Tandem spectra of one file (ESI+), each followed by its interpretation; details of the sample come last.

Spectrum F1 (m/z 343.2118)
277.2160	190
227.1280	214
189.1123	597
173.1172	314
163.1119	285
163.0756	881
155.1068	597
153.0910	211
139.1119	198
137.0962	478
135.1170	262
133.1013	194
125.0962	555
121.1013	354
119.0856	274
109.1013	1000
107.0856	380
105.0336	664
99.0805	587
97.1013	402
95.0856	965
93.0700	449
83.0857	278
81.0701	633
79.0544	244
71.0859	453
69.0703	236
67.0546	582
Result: Fragment formulas: 109.1013 C8H13+, 95.0856 C7H11+. C18H31O6+; most likely C18H30O6 as [M+H]+. No structure assigned. Confidence 0.85. tR 220 s.

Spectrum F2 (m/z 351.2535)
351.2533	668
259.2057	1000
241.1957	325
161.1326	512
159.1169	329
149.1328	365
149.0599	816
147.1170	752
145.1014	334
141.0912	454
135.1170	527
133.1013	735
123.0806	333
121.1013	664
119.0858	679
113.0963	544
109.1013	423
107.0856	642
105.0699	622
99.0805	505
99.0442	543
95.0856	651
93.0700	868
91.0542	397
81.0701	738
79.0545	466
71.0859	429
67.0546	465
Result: Assigned ions: 147.1170 C11H15+, 93.0700 C7H9+, 81.0701 C6H9+. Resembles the [M+H]+ spectrum of Grindelic acid (CC1=CCC2C(C)(C)CCCC2(C)C12CCC(C)(CC(=O)O)O2, m/z 321.2424); the precursor differs by +CH2O. That gives C21H34O4 ([M+H]+). The link is tentative. tR 221 s.

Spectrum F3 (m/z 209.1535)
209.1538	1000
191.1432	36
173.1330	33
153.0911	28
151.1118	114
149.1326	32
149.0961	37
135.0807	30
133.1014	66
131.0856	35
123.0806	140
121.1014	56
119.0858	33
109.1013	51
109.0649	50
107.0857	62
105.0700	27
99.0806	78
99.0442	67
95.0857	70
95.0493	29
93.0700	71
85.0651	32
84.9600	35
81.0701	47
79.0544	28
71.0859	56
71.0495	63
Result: Fragments: 151.1118 C10H15O+, 99.0806 C6H11O+, 93.0700 C7H9+. Ion formula C13H21O2+; adduct and structure open. Confidence 1.00. tR 225 s.

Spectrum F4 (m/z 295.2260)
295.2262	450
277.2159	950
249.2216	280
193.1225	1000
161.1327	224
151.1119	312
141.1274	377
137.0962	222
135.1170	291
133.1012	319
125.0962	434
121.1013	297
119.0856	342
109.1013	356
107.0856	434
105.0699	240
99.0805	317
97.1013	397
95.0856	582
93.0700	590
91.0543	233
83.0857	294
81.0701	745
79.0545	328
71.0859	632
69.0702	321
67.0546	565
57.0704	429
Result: Fragment formulas: 277.2159 C18H29O2+, 193.1225 C12H17O2+, 81.0701 C6H9+. Ion formula C18H31O3+; adduct and structure open. Confidence 1.00. tR 226 s.

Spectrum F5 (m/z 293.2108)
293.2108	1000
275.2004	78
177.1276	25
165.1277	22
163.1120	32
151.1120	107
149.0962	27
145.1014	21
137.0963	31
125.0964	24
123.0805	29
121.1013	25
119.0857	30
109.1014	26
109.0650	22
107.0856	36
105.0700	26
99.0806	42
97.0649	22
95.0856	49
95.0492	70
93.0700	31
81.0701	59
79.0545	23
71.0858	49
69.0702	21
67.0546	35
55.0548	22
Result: Peaks explained: 275.2004 C18H27O2+, 151.1120 C10H15O+. Ion formula C18H29O3+; adduct and structure open. Confidence 1.00. tR 229 s.

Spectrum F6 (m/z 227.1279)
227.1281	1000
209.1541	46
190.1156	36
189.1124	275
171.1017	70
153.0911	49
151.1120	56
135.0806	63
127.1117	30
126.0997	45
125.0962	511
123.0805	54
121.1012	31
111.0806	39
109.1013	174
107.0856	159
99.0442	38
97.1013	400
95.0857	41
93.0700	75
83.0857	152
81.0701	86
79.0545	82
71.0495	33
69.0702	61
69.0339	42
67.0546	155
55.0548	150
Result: Main product ions: 189.1124 C9H17O4+, 109.1013 C8H13+, 107.0856 C8H11+, 97.1013 C7H13+, 83.0857 C6H11+, 67.0546 C5H7+. Ion formula C12H19O4+; adduct and structure open. May be an in-source fragment. Confidence 1.00. tR 229 s.

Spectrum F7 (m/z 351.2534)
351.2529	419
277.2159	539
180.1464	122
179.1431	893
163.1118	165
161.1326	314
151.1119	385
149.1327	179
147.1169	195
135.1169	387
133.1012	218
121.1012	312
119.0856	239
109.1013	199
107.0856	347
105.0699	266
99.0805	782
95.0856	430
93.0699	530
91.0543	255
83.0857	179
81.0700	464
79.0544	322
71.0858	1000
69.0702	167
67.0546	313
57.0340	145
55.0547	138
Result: Assigned ions: 179.1431 C12H19O+, 71.0858 C5H11+. Ion formula C21H35O4+; adduct and structure open. Confidence 1.00. tR 234 s.

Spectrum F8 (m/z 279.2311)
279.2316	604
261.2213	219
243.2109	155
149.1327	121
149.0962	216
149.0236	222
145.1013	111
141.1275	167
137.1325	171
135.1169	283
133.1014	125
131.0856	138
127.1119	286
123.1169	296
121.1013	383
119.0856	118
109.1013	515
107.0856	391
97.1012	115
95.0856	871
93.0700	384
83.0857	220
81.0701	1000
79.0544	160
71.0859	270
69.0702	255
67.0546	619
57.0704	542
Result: Assigned ions: 95.0856 C7H11+, 81.0701 C6H9+, 67.0546 C5H7+. Ion formula C18H31O2+; adduct and structure open. Likely class: Fatty Acyls. Confidence 1.00. tR 236 s.

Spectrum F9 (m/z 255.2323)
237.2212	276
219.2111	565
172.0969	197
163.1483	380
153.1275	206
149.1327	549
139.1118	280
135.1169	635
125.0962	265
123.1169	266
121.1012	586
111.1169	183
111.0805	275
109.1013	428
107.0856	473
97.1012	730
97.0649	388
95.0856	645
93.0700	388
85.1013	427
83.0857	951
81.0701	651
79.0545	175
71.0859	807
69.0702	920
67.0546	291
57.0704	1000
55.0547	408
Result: Peaks explained: 83.0857 C6H11+, 71.0859 C5H11+, 69.0702 C5H9+, 57.0704 C4H9+. Ion formula C16H31O2+; adduct and structure open. Confidence 1.00. tR 237 s.

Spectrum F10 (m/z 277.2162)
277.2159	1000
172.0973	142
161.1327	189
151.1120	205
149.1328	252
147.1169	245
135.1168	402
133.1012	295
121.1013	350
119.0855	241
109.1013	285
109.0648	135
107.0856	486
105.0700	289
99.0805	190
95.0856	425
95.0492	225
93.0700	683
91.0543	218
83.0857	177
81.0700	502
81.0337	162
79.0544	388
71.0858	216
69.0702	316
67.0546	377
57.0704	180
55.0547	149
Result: Fragment formulas: 107.0856 C8H11+, 95.0856 C7H11+, 93.0700 C7H9+, 81.0700 C6H9+. Ion formula C18H29O2+; adduct and structure open. May be an in-source fragment. Confidence 1.00. tR 238 s.

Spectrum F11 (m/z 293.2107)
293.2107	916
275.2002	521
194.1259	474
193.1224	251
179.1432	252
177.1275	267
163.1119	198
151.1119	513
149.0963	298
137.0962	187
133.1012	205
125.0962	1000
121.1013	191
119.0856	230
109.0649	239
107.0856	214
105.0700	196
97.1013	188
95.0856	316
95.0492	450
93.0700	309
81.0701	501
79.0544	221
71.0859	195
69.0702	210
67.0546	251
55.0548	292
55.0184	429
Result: Assigned ions: 275.2002 C18H27O2+, 151.1119 C10H15O+, 81.0701 C6H9+. Ion formula C18H29O3+; adduct and structure open. Likely class: Fatty Acyls. Confidence 1.00. tR 240 s.

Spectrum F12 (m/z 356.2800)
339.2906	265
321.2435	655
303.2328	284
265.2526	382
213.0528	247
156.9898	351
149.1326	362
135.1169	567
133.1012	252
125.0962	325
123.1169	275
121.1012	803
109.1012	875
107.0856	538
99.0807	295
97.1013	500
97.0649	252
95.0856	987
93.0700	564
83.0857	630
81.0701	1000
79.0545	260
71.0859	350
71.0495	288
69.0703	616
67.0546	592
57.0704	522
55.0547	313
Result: C20H38NO4+; most likely C20H34O4 as [M+NH4]+. No structure assigned. Confidence 0.94. tR 245 s.

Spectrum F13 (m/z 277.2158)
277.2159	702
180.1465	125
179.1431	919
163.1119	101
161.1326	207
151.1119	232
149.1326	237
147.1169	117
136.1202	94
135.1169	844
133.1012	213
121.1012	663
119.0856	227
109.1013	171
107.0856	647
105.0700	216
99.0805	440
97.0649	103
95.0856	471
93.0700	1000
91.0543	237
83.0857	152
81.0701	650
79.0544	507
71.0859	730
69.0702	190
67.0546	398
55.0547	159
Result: Fragments: 179.1431 C12H19O+, 135.1169 C10H15+, 93.0700 C7H9+. Ion formula C18H29O2+; adduct and structure open. Confidence 1.00. tR 251 s.

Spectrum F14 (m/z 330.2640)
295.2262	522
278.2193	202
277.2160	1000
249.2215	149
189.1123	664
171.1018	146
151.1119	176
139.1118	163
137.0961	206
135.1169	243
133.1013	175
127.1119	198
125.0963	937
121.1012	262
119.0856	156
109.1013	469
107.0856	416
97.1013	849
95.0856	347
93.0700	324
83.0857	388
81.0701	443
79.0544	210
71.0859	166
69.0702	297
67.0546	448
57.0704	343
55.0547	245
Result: Fragments: 295.2262 C18H31O3+, 277.2160 C18H29O2+, 189.1123 C9H17O4+, 109.1013 C8H13+, 97.1013 C7H13+, 67.0546 C5H7+. C18H36NO4+; most likely C18H32O4 as [M+NH4]+. No structure assigned. Confidence 0.95. tR 252 s.

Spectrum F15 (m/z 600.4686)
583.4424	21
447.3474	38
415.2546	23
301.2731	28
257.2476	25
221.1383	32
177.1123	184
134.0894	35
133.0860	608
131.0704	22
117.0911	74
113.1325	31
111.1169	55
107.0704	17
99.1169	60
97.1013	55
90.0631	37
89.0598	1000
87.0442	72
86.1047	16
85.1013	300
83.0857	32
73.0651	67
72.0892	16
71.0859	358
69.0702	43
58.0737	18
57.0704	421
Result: Peaks explained: 133.0860 C6H13O3+, 89.0598 C4H9O2+. Neutral formula C30H62O10 ([M+NH4]+); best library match Polidocanol, SMILES CCCCCCCCCCCCOCCOCCOCCOCCOCCOCCOCCOCCOCCO. Chain isomers are possible. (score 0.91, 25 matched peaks). tR 261 s.

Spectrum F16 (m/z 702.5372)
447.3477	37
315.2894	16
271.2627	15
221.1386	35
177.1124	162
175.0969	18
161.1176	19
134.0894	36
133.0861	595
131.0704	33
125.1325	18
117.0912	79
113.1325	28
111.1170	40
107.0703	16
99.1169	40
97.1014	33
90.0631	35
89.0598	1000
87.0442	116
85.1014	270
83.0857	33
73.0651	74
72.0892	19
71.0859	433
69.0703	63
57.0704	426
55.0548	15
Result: Fragment formulas: 133.0861 C6H13O3+, 89.0598 C4H9O2+. C35H76NO12+; most likely C35H72O12 as [M+NH4]+. No structure assigned. Likely class: Organooxygen compounds. Confidence 0.96. tR 267 s.
Candidates for C35H72O12 [M+NH4]+, with the chance of each: CCCCCCCCCCCCCOCCOCCOCCOCCOCCOCCOCCOCCOCCOCCOCCO: 0.30 | CC(C)CCCCCCCCCCOCCOCCOCCOCCOCCOCCOCCOCCOCCOCCOCCO: 0.08 | other: 0.62

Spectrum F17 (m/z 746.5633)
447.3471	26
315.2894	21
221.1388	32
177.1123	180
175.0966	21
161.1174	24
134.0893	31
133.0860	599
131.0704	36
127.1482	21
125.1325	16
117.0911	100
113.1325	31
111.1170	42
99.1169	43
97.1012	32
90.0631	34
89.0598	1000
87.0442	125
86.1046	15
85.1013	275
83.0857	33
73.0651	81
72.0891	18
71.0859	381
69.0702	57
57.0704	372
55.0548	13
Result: Peaks explained: 133.0860 C6H13O3+, 89.0598 C4H9O2+. C37H80NO13+; most likely C37H76O13 as [M+NH4]+. No structure assigned. Confidence 0.98. tR 269 s.
Candidates for C37H76O13 [M+NH4]+, with the chance of each: CCCCCCCCCCCCCOCCOCCOCCOCCOCCOCCOCCOCCOCCOCCOCCOCCO: 0.30 | CC(C)CCCCCCCCCCOCCOCCOCCOCCOCCOCCOCCOCCOCCOCCOCCOCCO: 0.06 | other: 0.64

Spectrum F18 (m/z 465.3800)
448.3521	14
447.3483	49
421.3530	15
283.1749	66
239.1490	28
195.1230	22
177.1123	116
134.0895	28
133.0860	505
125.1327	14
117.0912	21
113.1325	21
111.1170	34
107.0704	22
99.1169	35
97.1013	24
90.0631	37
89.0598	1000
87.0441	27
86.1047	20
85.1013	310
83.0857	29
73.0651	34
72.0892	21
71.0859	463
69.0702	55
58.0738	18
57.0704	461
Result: Fragment formulas: 71.0859 C5H11+, 57.0704 C4H9+. C25H53O7+; most likely C25H52O7 as [M+H]+. No structure assigned. Confidence 0.97. tR 275 s.
Candidates for C25H52O7 [M+H]+, with the chance of each: CCCCCCCCCCCCCOCCOCCOCCOCCOCCOCCO: 0.30 | CC(C)CCCCCCCCCCOCCOCCOCCOCCOCCOCCO: 0.12 | other: 0.58

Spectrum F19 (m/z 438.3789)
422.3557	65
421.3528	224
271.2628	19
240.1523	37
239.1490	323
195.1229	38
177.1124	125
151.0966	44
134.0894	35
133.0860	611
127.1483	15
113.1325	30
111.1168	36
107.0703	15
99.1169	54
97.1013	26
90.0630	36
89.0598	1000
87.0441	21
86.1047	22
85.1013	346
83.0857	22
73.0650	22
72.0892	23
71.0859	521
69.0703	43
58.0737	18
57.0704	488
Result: Fragments: 239.1490 C10H23O6+, 85.1013 C6H13+, 71.0859 C5H11+, 57.0704 C4H9+. C23H52NO6+; most likely C23H48O6 as [M+NH4]+. No structure assigned. Confidence 0.99. tR 275 s.
Candidates for C23H48O6 [M+NH4]+, with the chance of each: 2-[2-[2-[2-(2-tridecoxyethoxy)ethoxy]ethoxy]ethoxy]ethanol, CCCCCCCCCCCCCOCCOCCOCCOCCOCCO: 0.30 | other: 0.70

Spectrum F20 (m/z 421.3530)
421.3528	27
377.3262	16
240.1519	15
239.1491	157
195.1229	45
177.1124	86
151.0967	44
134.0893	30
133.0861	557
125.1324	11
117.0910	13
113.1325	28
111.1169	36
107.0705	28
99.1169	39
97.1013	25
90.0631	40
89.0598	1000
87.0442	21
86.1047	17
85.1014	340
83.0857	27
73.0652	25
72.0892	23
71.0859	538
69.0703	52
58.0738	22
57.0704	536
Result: Peaks explained: 85.1014 C6H13+, 71.0859 C5H11+, 57.0704 C4H9+. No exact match. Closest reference: Laureth-5, CCCCCCCCCCCCOCCOCCOCCOCCOCCO ([M+H]+ 407.3367), shifted by +14.0157 (+CH2). Likely C23H48O6, observed as [M+H]+. Most simply one more CH2 (methylated form or homolog), position undetermined. The scaffold is a hypothesis. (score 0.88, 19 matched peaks) Co-elutes with F19, which gives this ion as a fragment: possibly formed in the source. tR 276 s.

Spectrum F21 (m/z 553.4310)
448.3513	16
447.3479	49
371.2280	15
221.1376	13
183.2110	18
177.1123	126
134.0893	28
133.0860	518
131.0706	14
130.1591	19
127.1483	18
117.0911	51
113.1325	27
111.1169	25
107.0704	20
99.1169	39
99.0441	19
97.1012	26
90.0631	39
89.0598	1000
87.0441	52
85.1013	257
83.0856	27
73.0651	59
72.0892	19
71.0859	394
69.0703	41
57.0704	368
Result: C29H61O9+; most likely C29H60O9 as [M+H]+. No structure assigned. Confidence 0.99. tR 277 s.
Candidates for C29H60O9 [M+H]+, with the chance of each: CCCCCCCCCCCCCOCCOCCOCCOCCOCCOCCOCCOCCO: 0.27 | CCCCCCC(C)CCCCCOCCOCCOCCOCCOCCOCCOCCOCCO (in silico): 0.03 | other: 0.70

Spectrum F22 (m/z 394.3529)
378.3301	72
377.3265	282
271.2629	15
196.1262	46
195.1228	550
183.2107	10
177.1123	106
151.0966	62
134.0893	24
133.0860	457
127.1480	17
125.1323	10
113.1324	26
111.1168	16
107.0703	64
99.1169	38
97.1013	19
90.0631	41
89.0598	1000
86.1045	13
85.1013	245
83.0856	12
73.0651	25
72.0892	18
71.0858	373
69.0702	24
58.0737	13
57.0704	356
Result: Peaks explained: 195.1228 C8H19O5+, 71.0858 C5H11+, 57.0704 C4H9+. C21H48NO5+; most likely C21H44O5 as [M+NH4]+. No structure assigned. Confidence 0.99. tR 282 s.
Candidates for C21H44O5 [M+NH4]+, with the chance of each: 2-[2-[2-(2-tridecoxyethoxy)ethoxy]ethoxy]ethanol, CCCCCCCCCCCCCOCCOCCOCCOCCO: 0.30 | 2-[2-[2-[2-(11-methyldodecoxy)ethoxy]ethoxy]ethoxy]ethanol, CC(C)CCCCCCCCCCOCCOCCOCCOCCO: 0.05 | other: 0.65

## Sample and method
Organism or sample type: Homo sapiens
Instrument: Q Exactive
Sample metadata: material: oral cavity swab; method: C18 reverse phase, positive ESI, Q Exactive; time: day 4; extract: ethanol-water (9:1)
Tags: SEED, untargeted metabolomics, fecal
